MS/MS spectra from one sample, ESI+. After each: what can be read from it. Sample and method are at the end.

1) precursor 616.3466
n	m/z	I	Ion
1	313.2735	100	C19H37O3+
2	188.0920	53	C8H14NO4+
3	122.0602	35	C7H8NO+
4	532.3041	32	C26H47NO8P+ (CH8O4 lost)
5	140.0708	22	C7H10NO2+
6	514.2938	22	C26H45NO7P+
7	152.0708	14	C8H10NO2+
8	220.0375	13	C7H11NO5P+
9	170.0813	10	C8H12NO3+
10	71.0859	9	C5H11+
11	95.0856	8	C7H11+
12	106.0652	8	C7H8N+
13	95.0493	8	C6H7O+
14	85.1014	7	C6H13+
Which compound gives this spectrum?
C27H55NO12P+; most likely C27H54NO12P as [M+H]+. No structure assigned. Likely class: Glycerophospholipids. RT = 12.3 min.
Chance of each structure for C27H54NO12P [M+H]+: CCCCCCCCCCCCCCCC(=O)OCC(O)COP(=O)(O)OCCNCC1(O)OCC(O)C(O)C1O, p=0.24; CCCCCCCCCCCCCCCC(=O)OC(CO)COP(=O)(O)OCCNCC1(O)OCC(O)C(O)C1O, p=0.09; other, p=0.67

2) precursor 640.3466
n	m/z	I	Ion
1	337.2738	100	C21H37O3+
2	188.0920	66	C8H14NO4+
3	122.0602	57	C7H8NO+
4	556.3046	50	C28H47NO8P+ (CH8O4 lost)
5	140.0708	40	C7H10NO2+
6	538.2933	35	C28H45NO7P+
7	81.0701	30	C6H9+
8	152.0709	25	C8H10NO2+
9	220.0373	24	C7H11NO5P+
10	95.0857	23	C7H11+
11	79.0545	16	C6H7+
12	170.0814	15	C8H12NO3+
13	106.0653	14	C7H8N+
14	95.0492	13	C6H7O+
Which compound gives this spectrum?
C29H55NO12P+; most likely C29H54NO12P as [M+H]+. No structure assigned. RT = 11.8 min.
Chance of each structure for C29H54NO12P [M+H]+: CCCCCC=CCC=CCCCCCCCC(=O)OCC(O)COP(=O)(O)OCCNCC1(O)OCC(O)C(O)C1O, p=0.39; CCCCCC=CCC=CCCCCCCCC(=O)OC(CO)COP(=O)(O)OCCNCC1(O)OCC(O)C(O)C1O, p=0.27; Hexosyl LPE 18:2, CCCCCC=CCC=CCCCCCCCC(=O)OC(CO)COP(=O)(O)OCCNC1OC(CO)C(O)C(O)C1O, p=0.06; other, p=0.28

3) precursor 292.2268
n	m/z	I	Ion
1	222.1493	100	C13H20NO2+ (C5H10 lost)
2	292.2272	71	precursor
3	81.0702	52	C6H9+
4	93.0701	37	C7H9+
5	79.0545	23	C6H7+
6	95.0857	23	C7H11+
7	107.0857	21	C8H11+
8	176.1435	19	C12H18N+
9	159.1169	17	C12H15+
10	117.0700	16	C9H9+
11	120.0810	13	C8H10N+
12	109.1013	13	C8H13+
13	149.1325	13	C11H17+
14	134.0966	13	C9H12N+
Identity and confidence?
The ion is C18H30NO2+. RT = 12.0 min

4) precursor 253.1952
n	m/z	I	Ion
1	253.1955	100	precursor
2	145.1013	29	C11H13+
3	159.1172	27	C12H15+ (C7H10 lost)
4	143.0858	22	C11H11+
5	81.0701	22	C6H9+
6	95.0857	21	C7H11+
7	157.1015	20	C12H13+ (C7H12 lost)
8	197.1328	19	C15H17+ (C4H8 lost)
9	171.1171	16	C13H15+ (C6H10 lost)
10	107.0856	14	C8H11+
11	105.0700	12	C8H9+
12	109.1014	11	C8H13+
13	133.1013	11	C10H13+
14	93.0699	10	C7H9+
What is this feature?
The ion is C19H25+. RT = 12.7 min

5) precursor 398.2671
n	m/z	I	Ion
1	300.2895	100	C18H38NO2+ (H3PO4 lost)
2	282.2792	24
3	74.0605	14	C3H8NO+
4	398.2676	13	precursor
5	264.2681	11
6	83.0858	7
7	95.0858	7	C7H11+
8	81.0703	6
9	265.2531	5
10	70.0655	4
11	97.1016	4
12	140.0107	4	C2H7NO4P+
13	109.1015	4
Which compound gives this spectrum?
Level 3: C18H40NO6P | [M+H]+ | SPBP 18:0;O3 or isomer. Compound class: sphingoid base phosphate. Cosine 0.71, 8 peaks. RT = 11.8 min

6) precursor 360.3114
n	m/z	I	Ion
1	342.3010	100	C20H40NO3+ (H2O lost)
2	282.2791	100	C18H36NO+ (C2H6O3 lost)
3	264.2687	78	C18H34N+ (C2H8O4 lost)
4	324.2899	27	C20H38NO2+ (2 H2O lost)
5	265.2527	24	C18H33O+ (C2H9NO3 lost)
6	86.0603	20	C4H8NO+
7	102.0552	16	C4H8NO2+
8	300.2896	15	C18H38NO2+ (C2H4O2 lost)
9	95.0857	11	C7H11+
10	81.0701	10	C6H9+
11	93.0700	9	C7H9+
12	82.0655	8	C5H8N+
13	79.0544	8	C6H7+
14	306.2792	8	C20H36NO+ (3 H2O lost)
Annotation?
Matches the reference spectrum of Cer 20:0;O3: C20H41NO4, ion [M+H]+. Sum composition; the individual chains are not resolved. RT = 12.7 min

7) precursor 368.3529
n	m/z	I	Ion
1	340.3580	100	C22H46NO+ (CO lost)
2	322.3468	36	C22H44N+ (CH2O2 lost)
3	70.0655	15	C4H8N+
4	368.3553	13	precursor
5	97.1013	6	C7H13+
6	83.0858	4	C6H11+
Identity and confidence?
The ion is C23H46NO2+. Likely class: Carboxylic acids and derivatives. RT = 12.6 min

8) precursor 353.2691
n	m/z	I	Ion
1	95.0857	100	C7H11+
2	81.0701	92	C6H9+
3	109.1014	76	C8H13+
4	279.2324	42
5	353.2680	34	precursor
6	123.1168	32	C9H15+
7	93.0701	27	C7H9+
8	121.1015	27	C9H13+
9	85.1013	26	C6H13+
10	107.0856	25	C8H11+
11	265.1426	23
12	308.1321	22
13	113.0962	21
14	123.0417	18
Which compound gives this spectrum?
Level 3: related to FA 20:2, with +CO2 (+43.9898 Da). So [M+H]+ of C21H36O4. The formula is firmer than the structure. RT = 12.2 min

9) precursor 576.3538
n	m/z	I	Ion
1	81.0702	100	C6H9+
2	83.0857	55	C6H11+
3	93.0700	51	C7H9+
4	105.0700	45	C8H9+
5	134.0448	41	C4H8NO4+
6	95.0855	41	C7H11+
7	107.0856	36	C8H11+
8	119.0857	33	C9H11+
9	91.0545	32	C7H7+
10	131.0853	31	C10H11+
11	447.3471	29	C28H47O4+
12	79.0545	28	C6H7+
13	109.1014	26	C8H13+
14	145.1012	22	C11H13+
What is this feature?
The ion is C32H50NO8+. RT = 11.3 min

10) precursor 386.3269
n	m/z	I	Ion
1	368.3167	100	C22H42NO3+ (H2O lost)
2	308.2946	38	C20H38NO+ (C2H6O3 lost)
3	326.3057	24	C20H40NO2+ (C2H4O2 lost)
4	95.0857	17	C7H11+
5	81.0702	14	C6H9+
6	83.0857	14	C6H11+
7	109.1013	12	C8H13+
8	97.1014	11	C7H13+
9	291.2680	9	C20H35O+ (C2H9NO3 lost)
10	350.3065	7	C22H40NO2+ (2 H2O lost)
11	123.1170	6	C9H15+
12	290.2853	5	C20H36N+ (C2H8O4 lost)
13	111.1169	5	C8H15+
14	107.0856	5	C8H11+
What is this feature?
The ion is C22H44NO4+. RT = 12.0 min

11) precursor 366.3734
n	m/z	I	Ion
1	366.3738	100	precursor
2	114.0915	22	C6H12NO+
3	70.0655	14	C4H8N+
4	88.0759	13	C4H10NO+
5	83.0858	8	C6H11+
6	97.1013	7	C7H13+
7	71.0859	4	C5H11+
8	96.0808	3	C6H10N+
9	111.1170	2	C8H15+
10	348.3637	2	C24H46N+ (H2O lost)
11	85.1014	2	C6H13+
12	100.0758	2	C5H10NO+
13	296.3313	1	C20H42N+ (C4H6O lost)
14	86.0966	1	C5H12N+
Best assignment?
C24H48NO+; most likely C24H47NO as [M+H]+. No structure assigned. RT = 11.3 min

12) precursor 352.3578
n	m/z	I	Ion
1	352.3582	100	precursor
2	100.0758	43	C5H10NO+
3	74.0604	34	C3H8NO+
4	97.1013	18	C7H13+
5	70.0655	17	C4H8N+
6	83.0857	16	C6H11+
7	71.0859	10	C5H11+
8	82.0654	9	C5H8N+
9	111.1168	8	C8H15+
10	306.2061	7
11	86.0602	7	C4H8NO+
12	116.0709	6
13	85.1014	6	C6H13+
14	334.3480	5	C23H44N+ (H2O lost)
What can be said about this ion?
C23H46NO+; most likely C23H45NO as [M+H]+. No structure assigned. RT = 11.2 min

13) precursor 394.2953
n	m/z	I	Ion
1	116.0708	100	C5H10NO2+
2	70.0655	70	C4H8N+
3	134.0814	12	C5H12NO3+
4	88.0759	6	C4H10NO+
5	71.0495	5	C4H7O+
6	81.0702	3
7	95.0858	3
Annotation?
The ion is C23H40NO4+. Likely class: Carboxylic acids and derivatives. RT = 11.2 min

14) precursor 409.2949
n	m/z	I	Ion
1	129.0548	100	C6H9O3+
2	83.0494	57	C5H7O+
3	99.0442	26	C5H7O2+
4	111.0442	25	C6H7O2+
5	409.2959	18	precursor
6	81.0701	11	C6H9+
7	95.0857	10	C7H11+
8	71.0495	7	C4H7O+
9	81.0338	6	C5H5O+
10	109.1013	6	C8H13+
11	85.0286	5	C4H5O2+
12	107.0856	3
13	83.0858	3
14	93.0700	3
Annotation?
The ion is C24H41O5+. This ion alone may not settle the call. RT = 12.7 min

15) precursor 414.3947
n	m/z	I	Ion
1	414.3948	100	precursor
2	396.3843	40	C25H50NO2+ (H2O lost)
3	322.3470	21	C22H44N+ (C3H8O3 lost)
4	118.0864	20	C5H12NO2+
5	119.0857	19	C9H11+
6	70.0655	11	C4H8N+
7	336.3630	10	C23H46N+ (C2H6O3 lost)
8	340.3577	8	C22H46NO+ (C3H6O2 lost)
9	144.1021	7	C7H14NO2+
10	83.0857	6	C6H11+
11	368.3530	5	C23H46NO2+ (C2H6O lost)
12	354.3731	5	C23H48NO+ (C2H4O2 lost)
13	97.1014	5	C7H13+
14	84.0810	4	C5H10N+
Best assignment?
C25H52NO3+; most likely C25H51NO3 as [M+H]+. No structure assigned. RT = 11.5 min

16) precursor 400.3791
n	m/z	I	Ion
1	400.3792	100	precursor
2	382.3686	52	C24H48NO2+ (H2O lost)
3	104.0707	27	C4H10NO2+
4	322.3470	27	C22H44N+ (C2H6O3 lost)
5	70.0655	18	C4H8N+
6	340.3583	11	C22H46NO+ (C2H4O2 lost)
7	130.0864	10	C6H12NO2+
8	83.0857	6	C6H11+
9	97.1013	5	C7H13+
10	71.0859	3	C5H11+
11	98.0964	2
12	111.1173	2
Which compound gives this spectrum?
C24H50NO3+; most likely C24H49NO3 as [M+H]+. No structure assigned. RT = 11.3 min

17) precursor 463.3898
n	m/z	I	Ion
1	149.0712	100	C8H9N2O+
2	167.0818	59	C8H11N2O2+
3	463.3908	42	precursor
4	121.0762	22	C7H9N2+
5	83.0858	3
What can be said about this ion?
Best ion formula, uncertain: C28H51N2O3+. RT = 11.1 min

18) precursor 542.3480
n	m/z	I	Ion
1	107.0856	100	C8H11+
2	83.0857	92	C6H11+
3	173.0966	87	C12H13O+
4	134.0450	87	C4H8NO4+
5	191.1066	72	C12H15O2+
6	157.1015	62	C12H13+
7	93.0701	58	C7H9+
8	104.1072	54	C5H14NO+
9	145.1012	54	C11H13+
10	249.1633	51	C19H21+
11	88.0394	49	C3H6NO2+
12	105.0701	48	C8H9+
13	121.1014	47	C9H13+
14	81.0702	46	C6H9+
Annotation?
The ion is C32H48NO6+. Likely class: Steroids and steroid derivatives. RT = 11.5 min

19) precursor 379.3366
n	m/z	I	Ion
1	379.3363	100	precursor
2	83.0857	94	C6H11+
3	145.1013	84	C11H13+
4	159.1171	71	C12H15+
5	95.0856	54	C7H11+
6	81.0701	51	C6H9+
7	107.0856	42	C8H11+
8	253.1952	34	C19H25+
9	109.1013	33	C8H13+
10	125.1326	33	C9H17+
11	147.1170	33	C11H15+
12	105.0700	33	C8H9+
13	133.1013	32	C10H13+
14	131.0857	31	C10H11+
Best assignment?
The ion is C28H43+. Likely class: Steroids and steroid derivatives. RT = 12.6 min.
Chance of each structure: Ergosterol, CC(C)C(C)C=CC(C)C1CCC2C3=CC=C4CC(O)CCC4(C)C3CCC21C as [M+H-H2O]+, p=0.26; CC(C)C(C)C=CC(C)C1CCC2C3C(O)C=C4CC(O)CCC4(C)C3CCC12C as [M+H-2H2O]+, p=0.08; CC1=C(C=CC2=CCCC3(C)C2CCC3C(C)C=CC(C)C(C)C)CC(O)CC1 as [M+H-H2O]+, p=0.04; ergosta-7,22-diene-3beta,6beta-diol, CC(C)C(C)C=CC(C)C1CCC2C3=CC(O)C4CC(O)CCC4(C)C3CCC21C as [M+H-2H2O]+, p=0.03; other, p=0.59

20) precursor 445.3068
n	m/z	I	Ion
1	417.3120	100	C25H41N2O3+ (CO lost)
2	235.1809	61	C14H23N2O+
3	263.1756	48	C15H23N2O2+
4	445.3084	47	precursor
5	163.0869	44	C9H11N2O+
6	217.1703	14	C14H21N2+
7	221.1653	12	C13H21N2O+
8	149.0714	10	C8H9N2O+
9	153.1390	9	C9H17N2+
10	399.3015	8	C25H39N2O2+ (CH2O2 lost)
11	427.2970	8	C26H39N2O3+ (H2O lost)
12	218.1550	8	C14H20NO+
13	318.2062	6	C19H28NO3+
14	164.0946	6
What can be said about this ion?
The ion is C26H41N2O4+. RT = 12.3 min

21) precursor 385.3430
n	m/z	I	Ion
1	84.0810	100	C5H10N+
2	385.3432	19	precursor
3	130.0865	11	C6H12NO2+
4	322.3104	9	C21H40NO+ (CH5NO2 lost)
5	147.1129	4	C6H15N2O2+
Annotation?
C22H45N2O3+; most likely C22H44N2O3 as [M+H]+. No structure assigned. Likely class: Carboxylic acids and derivatives. RT = 11.5 min.
Chance of each structure for C22H44N2O3 [M+H]+: 2-amino-6-(hexadecanoylamino)hexanoic acid, CCCCCCCCCCCCCCCC(=O)NCCCCC(N)C(=O)O, p=0.18; Lys-C16:0, CCCCCCCCCCCCCCCC(=O)NC(CCCCN)C(=O)O, p=0.12; other, p=0.70

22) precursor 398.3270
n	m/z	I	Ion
1	116.0708	100	C5H10NO2+
2	70.0656	81	C4H8N+
3	134.0814	13	C5H12NO3+
4	88.0759	6	C4H10NO+
5	71.0495	6	C4H7O+
What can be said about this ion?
The ion is C23H44NO4+. RT = 12.2 min

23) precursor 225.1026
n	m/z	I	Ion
1	225.1028	100	precursor
2	207.0920	26	C14H11N2+ (H2O lost)
3	206.0842	12	C14H10N2+•
4	169.0764	6	C11H9N2+ (C3H4O lost)
5	185.0716	1
What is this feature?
The ion is C14H13N2O+. RT = 11.6 min

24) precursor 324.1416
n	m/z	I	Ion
1	155.0317	100	C5H8NaO4+
2	277.1410	88
3	123.1169	61	C9H15+
4	324.1426	42	precursor
5	81.0702	40	C6H9+
6	115.0392	18	C5H7O3+
7	95.0857	8	C7H11+
8	279.1227	4
What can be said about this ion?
C14H23NNaO6+; most likely C14H23NO6 as [M+Na]+. No structure assigned. Likely class: Fatty Acyls. RT = 11.3 min

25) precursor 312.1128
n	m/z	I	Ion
1	185.0712	100	C11H9N2O+
2	312.1128	50	precursor
3	213.0661	27
4	167.0606	20	C11H7N2+
Which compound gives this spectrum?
C20H14N3O+; most likely C20H13N3O as [M+H]+. No structure assigned. RT = 11.9 min.
Chance of each structure for C20H13N3O [M+H]+: (1H-Indol-3-yl)(9H-pyrido[3,4-b]indol-1-yl)methanone, O=C(c1c[nH]c2ccccc12)c1nccc2c1[nH]c1ccccc12, p=0.16; Marinoquinoline F, O=C(c1c[nH]c2ccccc12)c1nc2ccccc2c2cc[nH]c12, p=0.10; other, p=0.74

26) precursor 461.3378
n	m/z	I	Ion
1	247.1806	100	C15H23N2O+
2	177.1025	40	C10H13N2O+
3	461.3381	33	precursor
4	176.0946	25	C10H12N2O+•
5	443.3273	24	C27H43N2O3+ (H2O lost)
6	245.1650	22	C15H21N2O+
7	429.3118	18	C26H41N2O3+ (CH4O lost)
8	175.0867	8	C10H11N2O+
9	411.3006	7	C26H39N2O2+ (CH6O2 lost)
10	233.1656	3
11	383.3060	3
12	207.1134	3
Identity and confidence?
The ion is C27H45N2O4+. RT = 12.5 min

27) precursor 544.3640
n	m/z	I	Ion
1	134.0449	100	C4H8NO4+
2	157.1015	72	C12H13+
3	175.1120	71	C12H15O+
4	107.0857	56	C8H11+
5	173.0964	56	C12H13O+
6	88.0395	50	C3H6NO2+
7	81.0702	46	C6H9+
8	377.3210	40	C28H41+
9	95.0857	37	C7H11+
10	93.0700	33	C7H9+
11	74.0240	31	C2H4NO2+
12	116.0344	27	C4H6NO3+
13	145.1015	26	C11H13+
14	187.1120	24	C13H15O+
Annotation?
C32H50NO6+; most likely C32H49NO6 as [M+H]+. No structure assigned. RT = 11.7 min

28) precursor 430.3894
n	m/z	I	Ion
1	430.3901	100	precursor
2	412.3791	25	C25H50NO3+ (H2O lost)
3	74.0604	24	C3H8NO+
4	133.0650	17	C9H9O+
5	134.0813	16	C5H12NO3+
6	322.3468	11	C22H44N+
7	352.3581	10	C23H46NO+ (C2H6O3 lost)
8	116.0707	9	C5H10NO2+
9	370.3684	7	C23H48NO2+ (C2H4O2 lost)
10	102.0551	4	C4H8NO2+
11	88.0394	4	C3H6NO2+
12	296.3308	4	C20H42N+
13	160.0968	4	C7H14NO3+
14	70.0655	3	C4H8N+
Which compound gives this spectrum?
C25H52NO4+; most likely C25H51NO4 as [M+H]+. No structure assigned. RT = 11.2 min

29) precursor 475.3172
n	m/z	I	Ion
1	457.3069	100	C27H41N2O4+ (H2O lost)
2	291.1703	56	C16H23N2O3+
3	429.3119	25	C26H41N2O3+ (CH2O2 lost)
4	475.3166	16	precursor
5	220.0847	14	C11H12N2O3+•
6	221.0927	10	C11H13N2O3+
7	263.1754	10	C15H23N2O2+
8	184.0607	7	C8H10NO4+
9	126.1279	5	C8H16N+
10	447.3210	4	C26H43N2O4+ (CO lost)
Identity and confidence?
The ion is C27H43N2O5+. RT = 12.4 min

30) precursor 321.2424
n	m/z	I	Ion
1	321.2423	100	precursor
2	179.1433	56	C12H19O+
3	123.0806	39	C8H11O+
4	265.1798	15	C16H25O3+ (C4H8 lost)
5	109.0650	10	C7H9O+
6	95.0857	9	C7H11+
7	81.0702	6	C6H9+
8	109.1013	6	C8H13+
9	107.0857	5	C8H11+
10	93.0700	5	C7H9+
11	121.1013	5	C9H13+
12	137.0963	4	C9H13O+
13	303.2307	4
14	119.0858	4	C9H11+
What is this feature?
Level 3: related to FA 18:3, with +C2H2O (+42.0106 Da). That gives C20H32O3 ([M+H]+). The scaffold is a hypothesis. RT = 12.3 min

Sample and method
Source: Penicillium
Acquired on: Q Exactive
Sample metadata: method: Scherzo column, positive ESI, Q Exactive; material: fungal Mycelia; time: 24 h; extract: methanol-water (1:1)
Project: Tomato Endophyte Positive Mode
